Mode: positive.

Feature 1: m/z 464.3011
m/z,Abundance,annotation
106.0500,54.0,C3H8NO3+
107.0856,68.4,C8H11+
109.1013,100.0,C8H13+
121.1013,86.3,C9H13+
133.1012,49.8,C10H13+
135.1169,90.7,C10H15+
147.1169,49.6,C11H15+
151.1120,78.8,C10H15O+
159.1170,66.4,C12H15+
171.1170,57.1,C13H15+
173.1327,46.5,C13H17+
185.1327,58.4,C14H17+
428.2801,95.8,C26H38NO4+ (loss of 2 H2O)
446.2898,52.8,C26H40NO5+ (loss of H2O)
Assignment: The ion is C26H42NO6+. tR 562 s.

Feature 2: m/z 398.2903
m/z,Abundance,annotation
81.0701,32.5,C6H9+
91.0543,39.8,C7H7+
93.0701,23.2,C7H9+
105.0700,58.8,C8H9+
119.0857,41.8,C9H11+
131.0857,29.8,C10H11+
133.1013,23.8,C10H13+
145.1014,48.8,C11H13+
147.1170,100.0,C11H15+
159.1170,30.8,C12H15+
169.1013,37.0,C13H13+
183.1168,24.6,C14H15+
187.1119,42.3,C13H15O+
219.1383,44.1,
Assignment: C22H40NO5+; most likely C22H36O5 as [M+NH4]+. No structure assigned. tR 562 s.

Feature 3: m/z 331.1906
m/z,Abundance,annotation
79.0545,11.0,C6H7+
93.0700,10.8,C7H9+
98.9843,29.4,
107.0856,20.1,C8H11+
117.0699,8.9,C9H9+
121.0649,9.4,C8H9O+
135.0806,25.4,C9H11O+
145.0650,11.4,C10H9O+
145.1013,14.9,C11H13+
163.0756,100.0,C10H11O2+
181.0862,29.5,C10H13O3+
191.0704,17.0,C11H11O3+
209.0810,13.7,C11H13O4+
331.1896,17.2,C20H27O4+ (precursor)
Assignment: The ion is C20H27O4+. tR 557 s.

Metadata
Source given for the study: Ocean Environmental Samples
Acquired on: Q Exactive
Study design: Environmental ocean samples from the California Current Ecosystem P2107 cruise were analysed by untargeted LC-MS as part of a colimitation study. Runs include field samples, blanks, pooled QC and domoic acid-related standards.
Method: Q Exactive
Title: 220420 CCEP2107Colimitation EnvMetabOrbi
